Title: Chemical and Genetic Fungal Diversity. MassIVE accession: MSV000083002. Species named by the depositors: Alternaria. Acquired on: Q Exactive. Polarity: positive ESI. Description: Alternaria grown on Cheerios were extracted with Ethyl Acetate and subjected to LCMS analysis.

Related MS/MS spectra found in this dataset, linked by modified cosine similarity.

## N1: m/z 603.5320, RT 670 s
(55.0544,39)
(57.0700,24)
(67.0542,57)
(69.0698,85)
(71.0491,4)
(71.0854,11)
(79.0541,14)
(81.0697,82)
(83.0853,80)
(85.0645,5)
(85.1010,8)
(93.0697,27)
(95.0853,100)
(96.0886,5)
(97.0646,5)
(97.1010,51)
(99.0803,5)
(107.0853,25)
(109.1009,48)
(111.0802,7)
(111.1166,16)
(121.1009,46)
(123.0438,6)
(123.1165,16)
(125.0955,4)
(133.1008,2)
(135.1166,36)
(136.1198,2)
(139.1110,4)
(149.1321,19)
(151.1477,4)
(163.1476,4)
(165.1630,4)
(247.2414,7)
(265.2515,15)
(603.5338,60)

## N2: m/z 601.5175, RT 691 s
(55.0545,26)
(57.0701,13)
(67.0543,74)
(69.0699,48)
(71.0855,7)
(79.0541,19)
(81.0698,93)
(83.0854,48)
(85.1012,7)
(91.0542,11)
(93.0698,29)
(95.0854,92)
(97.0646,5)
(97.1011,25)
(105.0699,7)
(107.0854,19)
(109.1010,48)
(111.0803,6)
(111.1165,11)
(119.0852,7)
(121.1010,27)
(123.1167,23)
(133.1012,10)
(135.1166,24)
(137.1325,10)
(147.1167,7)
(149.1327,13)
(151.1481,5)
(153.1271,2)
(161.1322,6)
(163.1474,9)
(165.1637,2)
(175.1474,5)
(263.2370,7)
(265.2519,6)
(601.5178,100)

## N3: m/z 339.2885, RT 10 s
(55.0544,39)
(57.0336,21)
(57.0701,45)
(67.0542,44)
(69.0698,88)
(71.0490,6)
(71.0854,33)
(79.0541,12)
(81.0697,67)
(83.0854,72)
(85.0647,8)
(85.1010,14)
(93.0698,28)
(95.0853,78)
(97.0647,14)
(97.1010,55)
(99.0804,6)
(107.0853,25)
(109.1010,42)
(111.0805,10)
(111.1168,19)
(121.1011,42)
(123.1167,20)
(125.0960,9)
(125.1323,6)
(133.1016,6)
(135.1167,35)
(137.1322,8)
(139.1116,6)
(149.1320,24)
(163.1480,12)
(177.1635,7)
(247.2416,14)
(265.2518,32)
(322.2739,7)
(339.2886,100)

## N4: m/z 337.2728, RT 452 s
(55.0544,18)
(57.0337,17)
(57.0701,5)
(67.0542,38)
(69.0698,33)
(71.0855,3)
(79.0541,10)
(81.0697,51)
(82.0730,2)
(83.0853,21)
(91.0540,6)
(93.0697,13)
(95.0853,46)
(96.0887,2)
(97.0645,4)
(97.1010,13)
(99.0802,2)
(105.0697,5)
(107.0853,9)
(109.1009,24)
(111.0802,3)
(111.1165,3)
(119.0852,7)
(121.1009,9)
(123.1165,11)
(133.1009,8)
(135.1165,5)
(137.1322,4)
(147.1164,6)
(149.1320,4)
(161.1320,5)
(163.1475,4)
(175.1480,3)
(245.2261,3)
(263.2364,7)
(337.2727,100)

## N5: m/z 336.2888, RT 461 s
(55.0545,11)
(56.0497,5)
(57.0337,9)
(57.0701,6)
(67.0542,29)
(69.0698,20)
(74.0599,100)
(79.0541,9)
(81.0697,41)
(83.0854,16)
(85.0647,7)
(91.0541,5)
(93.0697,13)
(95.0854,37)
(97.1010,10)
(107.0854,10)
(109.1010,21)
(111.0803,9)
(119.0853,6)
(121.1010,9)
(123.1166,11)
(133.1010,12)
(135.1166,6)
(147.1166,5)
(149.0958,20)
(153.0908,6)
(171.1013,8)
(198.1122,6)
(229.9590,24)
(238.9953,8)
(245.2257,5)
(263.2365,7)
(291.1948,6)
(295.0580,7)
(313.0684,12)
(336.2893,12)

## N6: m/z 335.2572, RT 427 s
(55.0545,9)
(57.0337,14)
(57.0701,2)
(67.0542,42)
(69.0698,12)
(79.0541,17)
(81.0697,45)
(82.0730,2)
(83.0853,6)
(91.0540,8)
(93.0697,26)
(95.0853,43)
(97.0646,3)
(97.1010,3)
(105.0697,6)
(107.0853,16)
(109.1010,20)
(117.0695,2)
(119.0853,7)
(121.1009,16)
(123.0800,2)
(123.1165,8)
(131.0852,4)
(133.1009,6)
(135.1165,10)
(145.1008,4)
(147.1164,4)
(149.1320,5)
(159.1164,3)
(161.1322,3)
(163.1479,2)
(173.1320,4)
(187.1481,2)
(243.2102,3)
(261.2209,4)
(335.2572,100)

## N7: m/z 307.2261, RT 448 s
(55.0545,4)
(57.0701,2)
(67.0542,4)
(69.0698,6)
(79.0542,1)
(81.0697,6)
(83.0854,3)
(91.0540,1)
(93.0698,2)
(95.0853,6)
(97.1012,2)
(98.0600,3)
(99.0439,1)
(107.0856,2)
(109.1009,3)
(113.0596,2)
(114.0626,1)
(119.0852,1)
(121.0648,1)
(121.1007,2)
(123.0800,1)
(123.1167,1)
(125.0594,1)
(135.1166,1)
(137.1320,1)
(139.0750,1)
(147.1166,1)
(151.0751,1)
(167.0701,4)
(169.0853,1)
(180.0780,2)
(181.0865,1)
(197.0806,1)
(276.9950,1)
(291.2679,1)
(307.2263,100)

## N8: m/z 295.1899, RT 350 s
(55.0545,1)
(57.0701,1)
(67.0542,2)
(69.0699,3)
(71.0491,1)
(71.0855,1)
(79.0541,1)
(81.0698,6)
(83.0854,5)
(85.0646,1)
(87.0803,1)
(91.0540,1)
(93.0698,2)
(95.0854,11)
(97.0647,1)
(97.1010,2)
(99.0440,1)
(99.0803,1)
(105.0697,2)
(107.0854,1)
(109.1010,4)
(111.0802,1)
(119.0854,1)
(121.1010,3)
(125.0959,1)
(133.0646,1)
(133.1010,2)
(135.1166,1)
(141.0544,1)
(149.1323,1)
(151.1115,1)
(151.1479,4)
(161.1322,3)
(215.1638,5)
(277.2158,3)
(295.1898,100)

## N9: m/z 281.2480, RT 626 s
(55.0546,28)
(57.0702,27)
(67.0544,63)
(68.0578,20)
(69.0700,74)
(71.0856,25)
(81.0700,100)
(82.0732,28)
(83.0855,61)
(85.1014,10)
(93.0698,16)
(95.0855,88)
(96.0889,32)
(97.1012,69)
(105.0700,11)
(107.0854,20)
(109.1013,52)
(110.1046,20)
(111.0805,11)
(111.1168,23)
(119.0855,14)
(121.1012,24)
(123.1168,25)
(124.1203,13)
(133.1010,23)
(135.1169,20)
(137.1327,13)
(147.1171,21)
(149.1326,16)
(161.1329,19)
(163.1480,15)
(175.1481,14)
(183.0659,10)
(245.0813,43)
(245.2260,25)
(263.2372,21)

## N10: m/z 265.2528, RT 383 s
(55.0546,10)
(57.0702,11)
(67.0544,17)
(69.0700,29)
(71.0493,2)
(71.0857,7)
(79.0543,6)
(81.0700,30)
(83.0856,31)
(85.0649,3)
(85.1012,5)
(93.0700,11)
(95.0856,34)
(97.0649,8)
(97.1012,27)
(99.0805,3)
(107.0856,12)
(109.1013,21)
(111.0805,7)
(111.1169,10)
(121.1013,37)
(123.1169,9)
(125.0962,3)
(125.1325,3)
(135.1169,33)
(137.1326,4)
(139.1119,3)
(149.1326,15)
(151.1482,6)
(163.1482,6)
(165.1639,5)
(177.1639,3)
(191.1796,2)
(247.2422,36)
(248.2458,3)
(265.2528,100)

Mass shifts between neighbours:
N2 vs N4: delta m/z 264.2447, +C18H32O
N2 vs N3: delta m/z 262.2290, +C18H30O
N2 vs N8: delta m/z 306.3276, +C22H42
N2 vs N7: delta m/z 294.2914, +C20H38O
N4 vs N6: delta m/z 2.0156, +H2
N4 vs N9: delta m/z 56.0249, +C3H4O
N4 vs N5: delta m/z 0.9840, +O -HN
N1 vs N3: delta m/z 264.2435, +C18H32O
N3 vs N10: delta m/z 74.0357, +C3H6O2

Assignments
N2: C39H69O4+; most likely C39H70O5 as [M+H-H2O]+. No structure assigned. Class: Glycerolipids.
N4: Composition C21H37O3+; not identified further.
N3: C21H39O3+; most likely C21H40O4 as [M+H-H2O]+. No structure assigned. Class: Glycerolipids.
N8: C17H27O4+; most likely C17H26O4 as [M+H]+. No structure assigned.
N7: Composition C19H31O3+; not identified further.
N6: Composition C21H35O3+; not identified further.
N9: Composition C18H33O2+; not identified further. Class: Fatty Acyls.
N5: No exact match. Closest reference: NAE 18:2 ([M+H]+ 324.2897), shifted by +12.0000 (+C). Likely C21H37NO2, observed as [M+H]+. The link is tentative.
N1: Composition C39H71O4+; not identified further. Class: Glycerolipids.
N10: Composition C18H33O+; not identified further. Class: Fatty Acyls.
